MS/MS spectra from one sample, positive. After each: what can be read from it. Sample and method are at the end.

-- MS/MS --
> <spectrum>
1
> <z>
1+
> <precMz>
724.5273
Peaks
364.262[447] "C18H39NO4P+",
361.274[1000] "C23H37O3+",
284.295[31],
269.227[94] "C20H29+",
266.285[352] "C18H36N+",
203.180[237] "C15H23+",
201.164[24],
199.148[27],
189.164[26],
187.149[27],
185.133[49] "C14H17+",
175.148[40],
171.117[48] "C13H15+",
161.132[45] "C12H17+",
159.117[36],
157.101[65] "C12H13+",
149.133[23],
147.117[72] "C11H15+",
145.101[54] "C11H13+",
143.086[33],
135.117[38],
133.101[123] "C10H13+",
131.086[88] "C10H11+",
129.070[33],
129.055[139] "C6H9O3+",
123.117[28],
123.081[25],
121.101[116] "C9H13+",
119.086[197] "C9H11+",
117.070[78] "C9H9+",
109.101[61] "C8H13+",
107.086[104] "C8H11+",
105.070[116] "C8H9+",
97.065[50] "C6H9O+",
95.086[117] "C7H11+",
93.070[105] "C7H9+"
-> Ion formula C41H75NO7P+; adduct and structure open. Class: Glycerophospholipids. (p = 1.00). RT = 55.2 min

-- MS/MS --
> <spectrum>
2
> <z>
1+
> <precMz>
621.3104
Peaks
621.311[1000] "precursor",
565.255[32],
509.186[292] "C25H35O7P2+",
453.123[151] "C21H27O7P2+",
433.154[285] "C19H31O7P2+",
397.062[20] "C17H19O7P2+",
377.092[38] "C15H23O7P2+",
335.177[127] "C19H28O3P+",
321.028[15],
297.125[16] "C15H22O4P+",
295.110[22] "C15H20O4P+",
281.131[9],
279.115[194] "C15H20O3P+",
271.206[200] "C19H27O+",
244.998[29] "C5H11O7P2+",
243.174[35] "C17H23O+",
241.195[21] "C18H25+",
241.063[15] "C11H14O4P+",
239.048[11],
231.174[8],
231.078[14] "C10H16O4P+",
223.052[124] "C11H12O3P+",
215.143[118] "C15H19O+",
213.164[41] "C16H21+",
205.042[8],
197.133[12],
193.041[31],
189.164[12] "C14H21+",
175.017[8],
161.134[6],
159.081[36] "C11H11O+",
147.117[39] "C11H15+",
121.101[14] "C9H13+"
-> Likely formula C33H50O7P2 ([M+H]+, ion C33H51O7P2+). Class: Benzene and substituted derivatives. (p = 0.96). RT = 35.7 min.
Candidates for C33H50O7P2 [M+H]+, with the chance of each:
- CC(C)(C)c1ccc(OP2OCC3(CO2)COP(=O)(Oc2ccc(C(C)(C)C)cc2C(C)(C)C)OC3)c(C(C)(C)C)c1: 0.30
- CC(C)(C)c1ccc(OP2(=O)OCC3(CO2)COP(=O)(c2ccc(C(C)(C)C)cc2C(C)(C)C)OC3)c(C(C)(C)C)c1 (in silico): 0.04
- not listed: 0.66

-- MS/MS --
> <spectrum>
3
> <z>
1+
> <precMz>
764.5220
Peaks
623.504[1000] "C41H67O4+",
385.275[43] "C25H37O3+",
354.280[75] "C24H36NO+",
313.274[119] "C19H37O3+",
282.280[33],
239.237[89] "C16H31O+",
201.164[40],
184.073[582] "C5H15NO4P+",
173.132[29],
171.117[28],
169.102[21],
161.133[34],
159.117[43] "C12H15+",
157.101[26],
147.117[30],
145.101[64] "C11H13+",
143.086[34],
137.133[27],
135.117[28],
133.101[61] "C10H13+",
131.086[106] "C10H11+",
129.070[36],
123.117[45] "C9H15+",
121.101[42] "C9H13+",
119.086[96] "C9H11+",
117.070[78] "C9H9+",
109.101[96] "C8H13+",
107.086[52] "C8H11+",
105.070[84] "C8H9+",
97.101[41] "C7H13+",
95.086[149] "C7H11+",
93.070[85] "C7H9+",
91.054[104] "C7H7+"
-> Ion formula C43H75NO8P+; adduct and structure open. (p = 1.00). RT = 51.7 min

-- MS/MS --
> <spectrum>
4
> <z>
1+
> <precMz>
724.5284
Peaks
438.298[27],
364.262[455] "C18H39NO4P+",
361.274[1000] "C23H37O3+",
284.296[34],
269.227[109] "C20H29+",
266.285[322] "C18H36N+",
203.180[216] "C15H23+",
185.132[46] "C14H17+",
175.148[55] "C13H19+",
175.112[24],
171.117[75] "C13H15+",
163.148[25],
161.133[43] "C12H17+",
159.117[38],
157.101[70] "C12H13+",
149.133[28],
147.117[84] "C11H15+",
145.102[53] "C11H13+",
143.086[33],
135.117[59] "C10H15+",
133.101[150] "C10H13+",
131.086[91] "C10H11+",
129.070[31],
129.055[141] "C6H9O3+",
123.117[24],
123.081[34],
121.101[126] "C9H13+",
119.086[193] "C9H11+",
117.070[79] "C9H9+",
109.102[55] "C8H13+",
107.086[92] "C8H11+",
105.070[109] "C8H9+",
97.065[50] "C6H9O+",
95.086[127] "C7H11+",
93.070[87] "C7H9+",
91.054[131] "C7H7+"
-> Ion formula C41H75NO7P+; adduct and structure open. Class: Glycerophospholipids. (p = 1.00). RT = 54.1 min

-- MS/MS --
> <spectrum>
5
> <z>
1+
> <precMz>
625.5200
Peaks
625.518[751] "precursor",
393.302[113],
339.290[1000] "C21H39O3+",
269.227[92] "C20H29+",
265.254[158] "C18H33O+",
247.242[101] "C18H31+",
239.238[57] "C16H31O+",
203.179[211] "C15H23+",
201.164[92] "C15H21+",
175.148[82] "C13H19+",
171.117[111] "C13H15+",
161.133[135] "C12H17+",
159.117[105] "C12H15+",
157.101[114] "C12H13+",
149.133[198] "C11H17+",
147.117[146] "C11H15+",
145.101[154] "C11H13+",
143.086[107] "C11H11+",
137.133[73] "C10H17+",
135.117[298] "C10H15+",
133.101[293] "C10H13+",
131.086[258] "C10H11+",
129.070[62] "C10H9+",
123.117[214] "C9H15+",
121.101[405] "C9H13+",
119.086[384] "C9H11+",
117.070[220] "C9H9+",
111.117[97] "C8H15+",
111.080[59] "C7H11O+",
109.101[451] "C8H13+",
107.086[192] "C8H11+",
105.070[380] "C8H9+",
97.101[191] "C7H13+",
95.086[776] "C7H11+",
93.070[409] "C7H9+",
91.055[493] "C7H7+"
-> Likely formula C41H70O5 ([M+H-H2O]+, ion C41H69O4+). Class: Glycerolipids. (p = 0.98). RT = 41.5 min

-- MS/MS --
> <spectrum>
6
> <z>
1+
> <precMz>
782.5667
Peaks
782.565[78] "precursor",
723.494[223] "C39H73NaO8P+ (C3H9N lost)",
599.501[775] "C37H68NaO4+",
577.519[469],
467.254[49] "C23H41NaO6P+",
441.238[22],
265.253[23],
184.073[738],
146.982[1000] "C2H5NaO4P+",
95.086[20]
-> Lipid PC 34:1 (C42H82NO8P, [M+Na]+); chains and positions are not fixed. (p = 0.97). RT = 56.0 min

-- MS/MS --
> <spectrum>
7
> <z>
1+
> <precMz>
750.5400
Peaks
390.277[50] "C20H41NO4P+",
387.290[240] "C25H39O3+",
364.262[62] "C18H39NO4P+",
361.274[68] "C23H37O3+",
292.300[40] "C20H38N+",
266.284[68] "C18H36N+",
203.179[21],
186.078[67],
185.077[162],
184.073[1000] "C5H15NO4P+",
147.117[21],
146.982[21],
133.101[36],
131.086[33],
125.000[35],
121.101[31],
119.086[50] "C9H11+",
107.086[34],
105.070[28],
95.086[41] "C7H11+",
93.070[43] "C7H9+",
91.054[36]
-> Ion formula C43H77NO7P+; adduct and structure open. (p = 0.95). RT = 56.6 min

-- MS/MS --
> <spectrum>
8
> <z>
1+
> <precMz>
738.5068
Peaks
647.424[41],
597.488[950] "C39H65O4+",
365.269[69] "C22H37O4+",
361.275[28],
330.279[67] "C22H36NO+",
311.259[1000] "C19H35O3+",
280.264[38],
269.228[49] "C20H29+",
237.222[135] "C16H29O+",
219.211[54] "C16H27+",
203.180[152] "C15H23+",
184.073[118] "C5H15NO4P+",
171.117[33],
163.148[27],
161.132[28],
157.102[27],
149.133[56] "C11H17+",
147.117[56] "C11H15+",
145.101[27],
137.133[37],
135.117[86] "C10H15+",
133.101[78] "C10H13+",
131.086[27],
123.117[57] "C9H15+",
123.081[27],
121.101[127] "C9H13+",
119.086[115] "C9H11+",
117.070[32],
109.102[73] "C8H13+",
107.086[62] "C8H11+",
105.070[86] "C8H9+",
97.102[52] "C7H13+",
97.065[22],
95.086[122] "C7H11+",
93.070[70] "C7H9+",
91.055[97] "C7H7+"
-> Ion formula C41H73NO8P+; adduct and structure open. Class: Glycerophospholipids. (p = 1.00). RT = 48.2 min

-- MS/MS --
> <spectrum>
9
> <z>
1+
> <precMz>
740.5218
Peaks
599.503[954] "C39H67O4+",
367.285[80] "C22H39O4+",
361.273[21],
330.279[107] "C22H36NO+",
313.274[1000] "C19H37O3+",
282.279[32],
269.228[43] "C20H29+",
239.237[102] "C16H31O+",
203.179[166] "C15H23+",
185.133[23],
184.073[158] "C5H15NO4P+",
175.148[20],
171.116[30],
161.133[32],
159.117[25],
157.101[38],
147.117[49] "C11H15+",
145.101[34],
137.132[34],
135.117[30],
133.101[96] "C10H13+",
131.086[30],
123.117[47] "C9H15+",
121.101[53] "C9H13+",
119.086[112] "C9H11+",
117.070[45] "C9H9+",
109.101[98] "C8H13+",
107.086[36],
105.070[80] "C8H9+",
97.102[43] "C7H13+",
95.086[176] "C7H11+",
93.070[53] "C7H9+",
91.054[96] "C7H7+"
-> Ion formula C41H75NO8P+; adduct and structure open. Class: Glycerophospholipids. (p = 1.00). RT = 53.1 min

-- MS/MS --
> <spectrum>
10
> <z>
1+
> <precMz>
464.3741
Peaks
461.056[243],
422.892[220],
380.406[205],
370.225[224],
312.273[262],
196.222[205],
171.138[301] "C10H19O2+",
149.023[1000] "C8H5O3+",
123.838[210],
101.058[199],
100.113[613],
100.075[216]
-> Ion formula C28H50NO4+; adduct and structure open. (p = 0.92). RT = 37.6 min

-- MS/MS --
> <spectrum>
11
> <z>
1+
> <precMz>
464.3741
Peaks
405.294[182],
370.972[176],
341.006[181],
324.831[189],
274.785[179],
264.268[402] "C18H34N+",
217.203[216],
149.023[1000] "C8H5O3+",
135.917[170],
127.011[176],
113.060[193] "C6H9O2+",
97.065[177] "C6H9O+",
93.886[164]
-> Ion formula C28H50NO4+; adduct and structure open. Class: Benzene and substituted derivatives. (p = 0.91). RT = 36.5 min

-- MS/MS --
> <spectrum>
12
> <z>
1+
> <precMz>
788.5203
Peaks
647.503[427] "C43H67O4+",
603.535[104] "C39H71O4+",
361.274[186] "C23H37O3+",
337.274[26],
330.279[41] "C22H36NO+",
269.227[30],
263.236[28],
203.180[112] "C15H23+",
201.164[23],
185.133[22],
185.077[28],
184.073[1000] "C5H15NO4P+",
175.149[32],
171.117[31],
161.133[36],
159.117[30],
157.101[31],
147.117[49] "C11H15+",
145.101[44] "C11H13+",
143.086[25],
135.117[35],
133.101[93] "C10H13+",
131.086[73] "C10H11+",
129.070[24],
125.000[23],
123.117[36],
121.101[70] "C9H13+",
119.086[116] "C9H11+",
117.070[58] "C9H9+",
109.101[55] "C8H13+",
107.086[57] "C8H11+",
105.070[99] "C8H9+",
97.065[24],
95.086[109] "C7H11+",
93.070[76] "C7H9+",
91.054[83] "C7H7+"
-> Ion formula C45H75NO8P+; adduct and structure open. Class: Glycerophospholipids. (p = 1.00). RT = 48.8 min

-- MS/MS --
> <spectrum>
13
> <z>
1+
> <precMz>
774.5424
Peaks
390.278[277] "C20H41NO4P+",
385.275[1000] "C25H37O3+",
292.301[174] "C20H38N+",
184.074[319] "C5H15NO4P+",
173.133[21],
171.117[24],
161.133[27],
159.117[37],
157.101[27],
147.117[36],
145.102[54] "C11H13+",
143.086[25],
135.117[26],
133.101[69] "C10H13+",
131.086[83] "C10H11+",
129.070[26],
121.102[52] "C9H13+",
119.086[88] "C9H11+",
117.070[50] "C9H9+",
109.102[34],
107.086[67] "C8H11+",
105.070[69] "C8H9+",
95.086[72] "C7H11+",
93.070[94] "C7H9+",
91.055[88] "C7H7+"
-> Ion formula C45H77NO7P+; adduct and structure open. (p = 1.00). RT = 53.8 min

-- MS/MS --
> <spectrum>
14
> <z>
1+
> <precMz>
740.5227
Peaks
599.504[648] "C39H67O4+",
367.285[82] "C22H39O4+",
361.274[38],
330.280[100] "C22H36NO+",
313.274[1000] "C19H37O3+",
311.258[21],
282.280[46] "C18H36NO+",
269.227[45] "C20H29+",
257.248[25],
239.238[95] "C16H31O+",
203.180[176] "C15H23+",
185.133[25],
184.074[150] "C5H15NO4P+",
175.148[33],
171.117[35],
161.133[35],
157.101[36],
147.117[55] "C11H15+",
145.102[38],
137.133[36],
135.117[34],
133.101[123] "C10H13+",
131.086[62] "C10H11+",
129.070[22],
123.117[72] "C9H15+",
121.102[58] "C9H13+",
119.086[147] "C9H11+",
117.070[46] "C9H9+",
109.102[125] "C8H13+",
107.086[53] "C8H11+",
105.070[102] "C8H9+",
97.102[46] "C7H13+",
97.065[26],
95.086[181] "C7H11+",
93.070[69] "C7H9+",
91.055[106] "C7H7+"
-> Ion formula C41H75NO8P+; adduct and structure open. Class: Glycerophospholipids. (p = 1.00). RT = 52.0 min

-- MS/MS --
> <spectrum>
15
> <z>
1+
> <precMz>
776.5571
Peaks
390.278[217] "C20H41NO4P+",
389.306[138] "C25H41O3+",
388.262[27],
387.290[1000] "C25H39O3+",
292.301[130] "C20H38N+",
184.074[200] "C5H15NO4P+",
161.133[27],
159.117[24],
147.117[31],
145.101[36],
135.117[40] "C10H15+",
133.101[57] "C10H13+",
131.086[48] "C10H11+",
121.102[62] "C9H13+",
119.086[66] "C9H11+",
117.070[31],
109.102[42] "C8H13+",
107.086[55] "C8H11+",
105.070[49] "C8H9+",
95.086[77] "C7H11+",
93.070[74] "C7H9+",
91.055[62] "C7H7+"
-> Ion formula C45H79NO7P+; adduct and structure open. (p = 1.00). RT = 55.1 min

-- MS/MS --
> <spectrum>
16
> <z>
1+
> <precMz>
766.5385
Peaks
625.519[1000] "C41H69O4+",
393.300[56] "C24H41O4+",
361.275[31],
339.290[753] "C21H39O3+",
330.280[66] "C22H36NO+",
269.227[38],
265.253[115] "C18H33O+",
247.242[36],
239.237[28],
203.180[136] "C15H23+",
184.073[323] "C5H15NO4P+",
175.148[27],
171.117[34],
163.148[28],
161.133[34],
159.117[35],
157.101[36],
149.133[47] "C11H17+",
147.117[59] "C11H15+",
145.102[47] "C11H13+",
137.133[32],
135.117[93] "C10H15+",
133.101[104] "C10H13+",
131.086[68] "C10H11+",
123.117[56] "C9H15+",
121.101[125] "C9H13+",
119.086[133] "C9H11+",
117.070[52] "C9H9+",
111.117[32],
109.101[117] "C8H13+",
107.086[70] "C8H11+",
105.070[103] "C8H9+",
97.102[62] "C7H13+",
95.086[203] "C7H11+",
93.070[85] "C7H9+",
91.055[115] "C7H7+"
-> Ion formula C43H77NO8P+; adduct and structure open. Class: Glycerophospholipids. (p = 1.00). RT = 52.6 min

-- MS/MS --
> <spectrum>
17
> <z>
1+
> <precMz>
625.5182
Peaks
625.519[645] "precursor",
393.299[99] "C24H41O4+",
341.304[55],
339.290[1000] "C21H39O3+",
269.226[70] "C20H29+",
265.253[135] "C18H33O+",
247.242[82] "C18H31+",
239.237[79] "C16H31O+",
203.180[207] "C15H23+",
201.164[65] "C15H21+",
195.037[59],
185.132[62] "C14H17+",
171.117[122] "C13H15+",
163.150[58],
161.131[91],
159.117[59] "C12H15+",
149.132[108] "C11H17+",
149.045[72],
147.117[136] "C11H15+",
145.101[123] "C11H13+",
137.133[67] "C10H17+",
135.117[276] "C10H15+",
133.101[288] "C10H13+",
131.086[251] "C10H11+",
123.117[125] "C9H15+",
121.101[408] "C9H13+",
119.086[413] "C9H11+",
117.070[227] "C9H9+",
111.117[94] "C8H15+",
109.101[410] "C8H13+",
107.086[216] "C8H11+",
105.070[355] "C8H9+",
97.101[184] "C7H13+",
95.086[570] "C7H11+",
93.070[234] "C7H9+",
91.054[355] "C7H7+"
-> Likely formula C41H70O5 ([M+H-H2O]+, ion C41H69O4+). (p = 0.98). RT = 43.8 min

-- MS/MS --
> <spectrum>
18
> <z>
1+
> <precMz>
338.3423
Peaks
338.342[1000] "precursor",
321.316[407] "C22H41O+ (NH3 lost)",
303.305[423] "C22H39+ (H2O + NH3 lost)",
268.264[47] "C17H34NO+ (C5H10 lost)",
254.248[51] "C16H32NO+ (C6H12 lost)",
240.233[45] "C15H30NO+ (C7H14 lost)",
226.217[54] "C14H28NO+",
212.201[50] "C13H26NO+",
198.185[63] "C12H24NO+",
191.180[54],
184.170[57] "C11H22NO+",
177.164[75] "C13H21+",
170.154[63] "C10H20NO+",
167.143[46] "C11H19O+",
163.148[112] "C12H19+",
156.139[76] "C9H18NO+",
153.128[58] "C10H17O+",
149.133[164] "C11H17+",
142.123[97] "C8H16NO+",
139.112[70] "C9H15O+",
137.133[49] "C10H17+",
135.117[165] "C10H15+",
128.107[121] "C7H14NO+",
125.133[62] "C9H17+",
125.096[72] "C8H13O+",
123.117[99] "C9H15+",
121.101[113] "C9H13+",
114.092[155] "C6H12NO+",
111.117[161] "C8H15+",
111.081[81] "C7H11O+",
109.102[136] "C8H13+",
107.086[48] "C8H11+",
100.076[86] "C5H10NO+",
97.102[225] "C7H13+",
97.065[58] "C6H9O+",
95.086[155] "C7H11+"
-> Likely formula C22H43NO ([M+H]+, ion C22H44NO+). Class: Fatty Acyls. (p = 0.97). RT = 34.8 min

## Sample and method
Organism or sample type: Mus musculus
MS platform: LTQ Orbitrap Velos
Study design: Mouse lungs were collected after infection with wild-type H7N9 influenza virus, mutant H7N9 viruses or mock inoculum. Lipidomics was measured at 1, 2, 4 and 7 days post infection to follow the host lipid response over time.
Treatment: mock infection (PBS)
Method: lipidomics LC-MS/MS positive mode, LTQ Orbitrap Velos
Material: lung
Time: 2 days
Data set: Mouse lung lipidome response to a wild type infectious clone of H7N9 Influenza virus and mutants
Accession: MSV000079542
